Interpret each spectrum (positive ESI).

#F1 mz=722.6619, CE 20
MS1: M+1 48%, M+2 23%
	107.0869:447
	109.1057:823
	137.0976:457
	245.2264:1545 <C18H29+>
	337.2622:3928 <C20H35NO3+•>
	337.2777:6298 <C24H35N+•>
	338.2727:1230
	339.2746:1067
	419.6975:732
	425.3965:9999 <C27H53O3+>
	426.4048:1711
	687.5777:814
	687.6289:7011 <C45H83O4+ loss of H2O + NH3>
	688.6033:644
	688.6302:1510
	689.6551:762
	706.6899:610
	706.7336:590
Call: Composition C45H88NO5+; not identified further. Confidence 1.00. Elutes at 7.0 min.

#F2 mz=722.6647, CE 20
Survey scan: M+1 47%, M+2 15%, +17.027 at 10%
	109.0974:938
	111.1170:944 <C8H15+>
	121.1005:1052
	165.0346:835
	200.0518:629
	245.2252:825 <C18H29+>
	263.2450:680
	337.2593:3776 <C20H35NO3+•>
	337.2763:7616 <C24H35N+•>
	338.2749:5190
	339.2821:691
	425.3980:9999 <C27H53O3+>
	426.3746:2885
	426.4005:2527
	687.6316:6157 <C45H83O4+ loss of H2O + NH3>
	688.6339:3247 <C45H84O4+•>
	689.6307:660
	706.6439:763
Call: Composition C45H88NO5+; not identified further. Likely class: Glycerolipids. Confidence 0.99. Elutes at 7.0 min.

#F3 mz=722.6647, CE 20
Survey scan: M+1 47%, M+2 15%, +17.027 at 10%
	119.1448:336
	163.1440:244
	165.1663:249
	175.1455:620
	203.8418:1461
	263.2431:731
	292.2960:220
	337.2732:7055 <C21H37O3+>
	338.2590:296
	338.2784:609
	425.4008:9999 <C27H53O3+>
	426.4099:1792
	687.6282:3779 <C45H83O4+ loss of H2O + NH3>
	687.8870:383
	688.6166:1730
	688.6459:1556
	689.6436:238
	696.4921:319
Call: DG 18:2_24:0, C45H84O5, [M+NH4]+; diacylglycerol by its class-specific fragments. Double-bond positions are not determined. Elutes at 7.0 min.

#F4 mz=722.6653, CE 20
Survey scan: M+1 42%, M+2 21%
	109.1022:1908 <C8H13+>
	111.1185:1301
	121.1003:859
	123.1170:736 <C9H15+>
	245.2221:2040
	263.2419:986
	337.2717:9931 <C21H37O3+>
	338.2783:2666
	425.3748:882
	425.4026:9999
	426.4013:2624
	427.4002:948
	488.4278:809 <C28H58NO5+>
	687.6081:2264
	687.6326:5200 <C45H83O4+ loss of H2O + NH3>
	688.6329:4663 <C45H84O4+•>
	689.6385:606
	689.6820:632
Call: diacylglycerol; DG 18:2_24:0; C45H84O5; [M+NH4]+. Double-bond positions are not determined. Elutes at 7.1 min.

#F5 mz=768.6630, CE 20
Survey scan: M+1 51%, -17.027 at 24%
	107.0844:1794 <C8H11+>
	109.0998:7358
	121.1009:1527
	123.1167:3830 <C9H15+>
	135.1196:1946
	137.1266:3867
	149.1330:4204 <C11H17+>
	151.0759:9999 <C9H11O2+>
	152.0797:1384
	161.1306:1378
	163.1483:2469 <C12H19+>
	177.1653:6899
	191.1076:8466 <C12H15O2+>
	203.1830:1568
	205.1180:3779
	217.1944:1177 <C16H25+>
	410.3781:2261 <C29H48N+>
	423.3483:1451 <C29H45NO+•>
Call: Composition C53H86NO2+; not identified further. Confidence 0.93. Elutes at 7.2 min.

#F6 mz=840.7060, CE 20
	109.0998:866
	111.1152:693
	119.0915:2883
	149.1352:990
	173.1350:693
	184.0777:4055
	189.1750:817
	197.0834:730
	261.2212:1669 <C18H29O+>
	285.2428:1794 <C17H33O3+>
	545.4581:9999 <C35H61O4+>
	546.4507:1241 <C34H60NO4+>
	546.4800:1225 <C39H62O+•>
	547.4714:1484 <C35H63O4+>
	595.4780:8290 <C35H65NO6+•>
	596.4783:2091 <C39H64O4+•>
	823.7095:886
	824.6616:792
Call: Composition C53H94NO6+; not identified further. Confidence 0.99. Elutes at 7.3 min.

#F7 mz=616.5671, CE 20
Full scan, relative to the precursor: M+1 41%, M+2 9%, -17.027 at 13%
	125.1376:521
	135.0813:574 <C9H11O+>
	139.0602:433
	151.0763:7738 <C9H11O2+>
	151.8950:234
	152.0771:951
	152.0870:257
	153.0899:281
	153.0971:588
	321.2411:272
	417.3712:9999 <C28H49O2+>
	418.3792:4040 <C28H50O2+•>
	599.5392:1338 <C40H71O3+ loss of NH3>
	600.5404:276
	601.5332:212
	616.5591:427 <C40H74NO3+ (precursor)>
Call: C40H74NO3+; most likely C40H70O3 as [M+NH4]+. No structure assigned. Confidence 0.98. Elutes at 7.4 min.
Candidates for C40H70O3 [M+NH4]+, with the chance of each: CCCCCCCCCCCC(=O)Oc1cc2c(c(C)c1C)OC(C)(CCCC(C)CCCC(C)CCCC(C)C)CC2 (in silico): 14%; CCCCCCCCCCCC(=O)Oc1cc(C)c2c(c1C)CCC(C)(CCCC(C)CCCC(C)CCCC(C)C)O2 (in silico): 6%; none of these: 80%

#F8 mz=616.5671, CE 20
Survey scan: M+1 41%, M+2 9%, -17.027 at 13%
	111.1159:353
	135.0803:236
	151.0756:8085 <C9H11O2+>
	152.0798:556
	153.0888:1694
	321.2453:212
	322.2342:268
	334.2547:392
	417.3511:2541
	417.3716:9999 <C28H49O2+>
	418.3664:1451 <C27H48NO2+>
	418.3837:892
	419.3832:227
	599.5385:1101 <C40H71O3+ loss of NH3>
	600.5199:352
	600.5456:424
Call: C40H74NO3+; most likely C40H70O3 as [M+NH4]+. No structure assigned. Confidence 0.95. Elutes at 7.4 min.
Candidates for C40H70O3 [M+NH4]+, with the chance of each: CCCCCCCCCCCC(=O)Oc1cc2c(c(C)c1C)OC(C)(CCCC(C)CCCC(C)CCCC(C)C)CC2 (in silico): 14%; CCCCCCCCCCCC(=O)Oc1cc(C)c2c(c1C)CCC(C)(CCCC(C)CCCC(C)CCCC(C)C)O2 (in silico): 6%; none of these: 80%

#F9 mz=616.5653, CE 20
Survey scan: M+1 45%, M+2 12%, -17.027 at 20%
	107.0886:212
	151.0745:7284 <C9H11O2+>
	152.0764:358
	153.0911:1007 <C9H13O2+>
	175.1153:453
	181.1611:254
	333.2378:395
	417.3721:9999 <C28H49O2+>
	418.3764:3154
	419.3888:287
	599.5256:761
	599.5634:260
	600.5493:319
Call: C40H74NO3+; most likely C40H70O3 as [M+NH4]+. No structure assigned. Confidence 0.99. Elutes at 7.4 min.
Candidates for C40H70O3 [M+NH4]+, with the chance of each: CCCCCCCCCCCC(=O)Oc1cc2c(c(C)c1C)OC(C)(CCCC(C)CCCC(C)CCCC(C)C)CC2 (in silico): 14%; CCCCCCCCCCCC(=O)Oc1cc(C)c2c(c1C)CCC(C)(CCCC(C)CCCC(C)CCCC(C)C)O2 (in silico): 6%; none of these: 80%

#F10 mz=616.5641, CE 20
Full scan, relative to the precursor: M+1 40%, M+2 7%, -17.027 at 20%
	135.0620:247
	135.0782:350
	139.0747:597 <C8H11O2+>
	151.0754:6762 <C9H11O2+>
	152.0762:474
	153.0902:659 <C9H13O2+>
	175.1053:206
	181.1575:238
	333.2463:795
	399.3515:496
	417.3723:9999 <C28H49O2+>
	418.3799:2367 <C28H50O2+•>
	419.3789:351
	599.5255:555
Call: C40H74NO3+; most likely C40H70O3 as [M+NH4]+. No structure assigned. Confidence 0.99. Elutes at 7.4 min.
Candidates for C40H70O3 [M+NH4]+, with the chance of each: CCCCCCCCCCCC(=O)Oc1cc2c(c(C)c1C)OC(C)(CCCC(C)CCCC(C)CCCC(C)C)CC2 (in silico): 14%; CCCCCCCCCCCC(=O)Oc1cc(C)c2c(c1C)CCC(C)(CCCC(C)CCCC(C)CCCC(C)C)O2 (in silico): 6%; none of these: 80%

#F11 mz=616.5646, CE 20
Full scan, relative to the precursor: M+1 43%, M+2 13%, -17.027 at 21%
	123.0816:200
	139.0768:233
	151.0759:7109 <C9H11O2+>
	152.0772:734
	153.0921:1093 <C9H13O2+>
	417.3711:9999 <C28H49O2+>
	418.3564:1003
	418.3809:4079 <C28H50O2+•>
	419.3553:266
	419.3807:392
	599.5351:1106
Call: C40H74NO3+; most likely C40H70O3 as [M+NH4]+. No structure assigned. Confidence 0.98. Elutes at 7.4 min.
Candidates for C40H70O3 [M+NH4]+, with the chance of each: CCCCCCCCCCCC(=O)Oc1cc2c(c(C)c1C)OC(C)(CCCC(C)CCCC(C)CCCC(C)C)CC2 (in silico): 14%; CCCCCCCCCCCC(=O)Oc1cc(C)c2c(c1C)CCC(C)(CCCC(C)CCCC(C)CCCC(C)C)O2 (in silico): 6%; none of these: 80%

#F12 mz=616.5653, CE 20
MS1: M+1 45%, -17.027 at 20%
	111.1145:599
	135.0811:249
	139.0722:429
	150.0325:313
	151.0757:6513 <C9H11O2+>
	152.0785:553
	153.0917:853 <C9H13O2+>
	189.1159:537
	417.3735:9999 <C28H49O2+>
	418.3731:1816
	419.3884:251
	599.5397:280
	600.5494:335
Call: C40H74NO3+; most likely C40H70O3 as [M+NH4]+. No structure assigned. Confidence 0.99. Elutes at 7.4 min.
Candidates for C40H70O3 [M+NH4]+, with the chance of each: CCCCCCCCCCCC(=O)Oc1cc2c(c(C)c1C)OC(C)(CCCC(C)CCCC(C)CCCC(C)C)CC2 (in silico): 14%; CCCCCCCCCCCC(=O)Oc1cc(C)c2c(c1C)CCC(C)(CCCC(C)CCCC(C)CCCC(C)C)O2 (in silico): 6%; none of these: 80%

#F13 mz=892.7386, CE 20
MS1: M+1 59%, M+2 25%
	119.0861:456 <C9H11+>
	121.0971:596
	133.1015:583 <C10H13+>
	135.1186:981
	159.1161:413 <C12H15+>
	161.1296:476
	261.2220:1000 <C18H29O+>
	285.2215:524 <C20H29O+>
	595.4769:3772 <C35H65NO6+•>
	595.9288:485
	596.4523:633
	596.4822:1095
	597.4854:9999 <C39H65O4+>
	598.4971:5302 <C39H66O4+•>
	599.4879:487
	875.7103:2486 <C57H95O6+ loss of NH3>
	876.7202:696
	892.7393:3586 <C57H98NO6+ (precursor)>
Call: Composition C57H98NO6+; not identified further. Confidence 0.99. Elutes at 7.4 min.

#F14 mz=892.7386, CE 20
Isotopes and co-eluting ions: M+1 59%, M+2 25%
	121.1006:519
	123.1161:483 <C9H15+>
	147.1165:571 <C11H15+>
	159.1174:544 <C12H15+>
	161.1325:514 <C12H17+>
	261.2216:1719 <C18H29O+>
	317.2508:465
	595.4689:6284 <C39H63O4+>
	596.4593:918
	596.4811:1632 <C39H64O4+•>
	597.4154:831 <C37H57O6+>
	597.4858:9999 <C39H65O4+>
	598.4928:4145 <C39H66O4+•>
	599.4962:1301
	875.7195:1775
	876.7245:1352 <C57H96O6+•>
	877.7086:481
	892.7423:3608 <C57H98NO6+ (precursor)>
Call: Level 3: TG 54:8 | C57H94O6 | [M+NH4]+. Sum composition; the individual chains are not resolved. Elutes at 7.4 min.

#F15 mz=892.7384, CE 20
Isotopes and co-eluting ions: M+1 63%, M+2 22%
	109.1017:788 <C8H13+>
	121.1012:633
	149.1318:423 <C11H17+>
	161.1232:441
	161.1364:475
	261.2224:1318 <C18H29O+>
	335.2564:554 <C21H35O3+>
	595.4722:3755 <C39H63O4+>
	596.4537:652
	596.4770:2081 <C39H64O4+•>
	597.4850:9999 <C39H65O4+>
	598.4807:2776 <C38H64NO4+>
	598.5059:1521 <C35H68NO6+>
	599.4931:1135 <C38H65NO4+•>
	875.7057:1284
	875.7339:625
	876.7142:716
	892.7398:3366 <C57H98NO6+ (precursor)>
Call: Composition C57H98NO6+; not identified further. Confidence 0.99. Elutes at 7.4 min.

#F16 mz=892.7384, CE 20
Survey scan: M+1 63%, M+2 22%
	121.1011:787
	135.1176:523 <C10H15+>
	159.1232:437
	261.2133:621
	261.2277:602
	262.2290:539
	317.2482:482 <C21H33O2+>
	335.2540:378
	337.2695:466
	595.4723:4497 <C39H63O4+>
	596.4789:1953 <C39H64O4+•>
	597.4868:9999 <C39H65O4+>
	598.4902:4094
	599.5015:1380 <C39H67O4+>
	875.7121:1734 <C57H95O6+ loss of NH3>
	876.6960:651
	876.7314:708
	892.7363:3801 <C57H98NO6+ (precursor)>
Call: [M+NH4]+ of TG 54:8, C57H94O6 (rule-based lipid annotation). Elutes at 7.4 min.

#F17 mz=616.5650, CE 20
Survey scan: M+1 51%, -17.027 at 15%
	111.1176:458 <C8H15+>
	133.0844:236
	139.0772:564
	147.1169:435 <C11H15+>
	151.0634:1400 <C8H9NO2+•>
	151.0756:8149 <C9H11O2+>
	152.0760:731
	153.0900:1106 <C9H13O2+>
	175.1076:361
	190.1245:259
	203.1518:236
	333.2491:250
	334.2299:343
	417.3730:9999 <C28H49O2+>
	418.3660:2248 <C27H48NO2+>
	418.3832:1694 <C28H50O2+•>
	599.5239:311
	599.5477:747
Call: Composition C40H74NO3+; not identified further. Confidence 1.00. Elutes at 7.4 min.

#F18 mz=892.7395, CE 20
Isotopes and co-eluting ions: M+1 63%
	109.1024:536
	121.1013:612
	135.1155:567
	149.1331:567 <C11H17+>
	161.1302:591
	259.2009:480
	261.2227:1359 <C18H29O+>
	263.2366:636 <C18H31O+>
	335.2624:651
	595.4730:4660 <C39H63O4+>
	596.4591:1088
	596.4885:871 <C35H66NO6+>
	597.4862:9999 <C39H65O4+>
	598.4886:4960
	599.4969:1144
	875.7144:1704 <C57H95O6+ loss of NH3>
	876.7102:1363 <C56H94NO6+ loss of CH4>
	892.7389:3274 <C57H98NO6+ (precursor)>
Call: [M+NH4]+ of TG 54:8, C57H94O6 (rule-based lipid annotation). Sum composition; the individual chains are not resolved. Elutes at 7.4 min.

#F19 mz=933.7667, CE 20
	113.1279:1323
	120.9627:701
	195.9432:778
	314.2696:701 <C18H36NO3+>
	589.4865:701
	603.4879:817 <C40H63N2O2+>
	617.5183:739
	793.6882:9999 <C56H89O2+>
	875.6853:778 <C55H91N2O6+ loss of C4H10>
	933.7667:1050 <C59H101N2O6+ (precursor)>
Call: Composition C59H101N2O6+; not identified further. This ion alone may not settle the call. Confidence 0.95. Elutes at 7.4 min.

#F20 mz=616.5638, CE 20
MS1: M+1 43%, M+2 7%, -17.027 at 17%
	139.0740:361
	151.0747:3403 <C9H11O2+>
	152.0803:599
	153.0821:288
	153.0943:971
	163.1490:315
	173.1403:4187
	181.1550:369
	189.1293:730
	203.1790:269
	333.2321:353
	334.2407:269
	417.3703:9999 <C28H49O2+>
	418.3781:1037 <C28H50O2+•>
	419.3751:346
	599.5463:883
	600.5538:300
	602.5616:468
Call: Composition C40H74NO3+; not identified further. Confidence 1.00. Elutes at 7.4 min.

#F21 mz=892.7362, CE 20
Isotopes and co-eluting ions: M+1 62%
	107.0853:413 <C8H11+>
	109.1013:462 <C8H13+>
	121.1007:507
	133.1005:511 <C10H13+>
	135.1177:936 <C10H15+>
	173.1341:441
	187.1442:380
	261.2191:1966
	317.2474:520 <C21H33O2+>
	335.2557:415 <C21H35O3+>
	595.4730:4953 <C39H63O4+>
	596.4742:2583
	597.4858:9999 <C39H65O4+>
	598.4910:4118
	599.4997:838 <C39H67O4+>
	875.7135:1416 <C57H95O6+ loss of NH3>
	876.7140:1348 <C56H94NO6+ loss of CH4>
	892.7440:3208 <C57H98NO6+ (precursor)>
Call: triacylglycerol; TG 54:8; C57H94O6; [M+NH4]+. Sum composition; the individual chains are not resolved. Elutes at 7.4 min.

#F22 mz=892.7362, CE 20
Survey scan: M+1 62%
	109.1005:525 <C8H13+>
	121.0993:872
	135.1165:539 <C10H15+>
	161.1351:473
	261.2212:1197 <C18H29O+>
	263.2333:606
	317.2535:494
	595.4677:4880
	595.4897:1564 <C36H67O6+>
	596.4706:1919
	597.4271:421
	597.4844:9999 <C39H65O4+>
	598.4904:4604
	599.4954:878
	599.5242:525 <C36H71O6+>
	875.7137:2048 <C57H95O6+ loss of NH3>
	876.7159:1553 <C57H96O6+•>
	892.7346:4111 <C57H98NO6+ (precursor)>
Call: Level 3: TG 54:8 | C57H94O6 | [M+NH4]+. Elutes at 7.5 min.

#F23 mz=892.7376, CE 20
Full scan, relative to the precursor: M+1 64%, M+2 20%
	109.1000:413 <C8H13+>
	121.1006:660
	135.1143:494
	149.1327:549 <C11H17+>
	243.2150:455
	261.2201:1148 <C18H29O+>
	263.2341:492
	317.2500:643
	335.2640:623
	595.4755:4314 <C39H63O4+>
	596.4760:2106
	597.4863:9999 <C39H65O4+>
	598.4916:3786
	599.5049:970 <C39H67O4+>
	858.6989:385
	875.7179:2126 <C57H95O6+ loss of NH3>
	876.7156:1413 <C57H96O6+•>
	892.7411:5239 <C57H98NO6+ (precursor)>
Call: triacylglycerol; TG 54:8; C57H94O6; [M+NH4]+. Elutes at 7.5 min.

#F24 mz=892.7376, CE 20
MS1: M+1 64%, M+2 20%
	121.0954:438
	135.1159:852 <C10H15+>
	147.1188:468
	173.1269:349
	261.2215:1571 <C18H29O+>
	317.2473:407 <C21H33O2+>
	335.2480:384
	337.2741:345
	595.4728:4079 <C39H63O4+>
	596.4454:368
	596.4772:1153
	597.4891:9999 <C39H65O4+>
	598.4889:4650
	599.4854:920
	875.7141:1284 <C57H95O6+ loss of NH3>
	876.7170:980
	877.7145:510
	892.7336:2866 <C57H98NO6+ (precursor)>
Call: Level 3: TG 54:8 | C57H94O6 | [M+NH4]+. Elutes at 7.5 min.

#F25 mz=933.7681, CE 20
	149.1315:7333 <C11H17+>
	163.9940:5333
	164.0099:6442
	200.9765:4445
	236.1198:4445 <C17H16O+•>
	540.3564:5775 <C32H48N2O5+•>
	589.4450:9999 <C36H61O6+>
	605.8756:5775
	650.0081:7999
	743.8625:4666
	760.5662:5557 <C49H76O6+•>
	793.6823:4000
Call: Composition C59H101N2O6+; not identified further. This ion alone may not settle the call. Confidence 0.93. Elutes at 7.5 min.

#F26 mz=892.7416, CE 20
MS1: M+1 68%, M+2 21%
	107.0864:564 <C8H11+>
	109.0939:428
	120.9636:371
	121.1012:318
	147.1157:572 <C11H15+>
	261.2232:1197 <C18H29O+>
	317.2426:381
	317.2531:962
	595.4703:3894 <C39H63O4+>
	596.4426:500
	596.4791:1095 <C39H64O4+•>
	597.4908:9999 <C39H65O4+>
	598.4972:3130 <C39H66O4+•>
	599.5016:539
	875.7108:1661 <C57H95O6+ loss of NH3>
	876.7032:745 <C56H94NO6+ loss of CH4>
	877.6962:350
	892.7413:3474 <C57H98NO6+ (precursor)>
Call: [M+NH4]+ of TG 54:8, C57H94O6 (rule-based lipid annotation). Only the total of carbons and double bonds is known. Elutes at 7.5 min.

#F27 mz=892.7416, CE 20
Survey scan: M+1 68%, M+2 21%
	119.0883:516
	135.1197:1139
	149.1330:505 <C11H17+>
	161.1368:652
	261.2165:1443
	261.2277:1302
	263.2367:560 <C18H31O+>
	317.2466:630 <C21H33O2+>
	521.4530:1051 <C33H61O4+>
	595.4758:2885 <C39H63O4+>
	596.4773:1927 <C39H64O4+•>
	597.4920:9999 <C39H65O4+>
	598.4944:4948
	599.4905:685
	875.7099:1267 <C57H95O6+ loss of NH3>
	875.7478:652
	876.7397:509
	892.7357:3274 <C57H98NO6+ (precursor)>
Call: [M+NH4]+ of TG 54:8, C57H94O6 (rule-based lipid annotation). Elutes at 7.5 min.

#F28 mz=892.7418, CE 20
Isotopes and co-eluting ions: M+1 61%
	105.0666:480
	121.0989:994
	121.1077:519
	135.1155:489
	227.1662:584
	261.2205:1736 <C18H29O+>
	317.2538:491
	344.2011:579 <C24H26NO+>
	523.4257:820
	595.4706:4338 <C39H63O4+>
	596.4616:835
	596.4948:737
	597.4853:9999 <C39H65O4+>
	598.4853:3144 <C38H64NO4+>
	599.4720:730
	875.7137:1061 <C57H95O6+ loss of NH3>
	876.7178:627
	892.7399:1965 <C57H98NO6+ (precursor)>
Call: Composition C57H98NO6+; not identified further. Confidence 0.99. Elutes at 7.5 min.

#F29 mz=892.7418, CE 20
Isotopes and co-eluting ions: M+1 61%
	109.0965:475
	119.0888:449
	135.1201:420
	173.1289:788
	175.1474:486 <C13H19+>
	261.2231:1518 <C18H29O+>
	263.2389:386
	335.2637:564
	371.3387:394
	595.4690:6845 <C39H63O4+>
	596.4774:2347 <C39H64O4+•>
	597.4879:9999 <C39H65O4+>
	598.4822:3908 <C38H64NO4+>
	598.5178:1357 <C39H68NO3+>
	599.4901:1255
	875.7086:1741 <C57H95O6+ loss of NH3>
	876.7109:1069 <C56H94NO6+ loss of CH4>
	892.7501:3811
Call: Composition C57H98NO6+; not identified further. Confidence 0.99. Elutes at 7.5 min.

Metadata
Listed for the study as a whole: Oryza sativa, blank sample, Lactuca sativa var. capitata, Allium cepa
MS platform: Waters Xevo G2 Q-Tof
This injection: tissue: pericarp; organism: Musa x paradisiaca
Dataset: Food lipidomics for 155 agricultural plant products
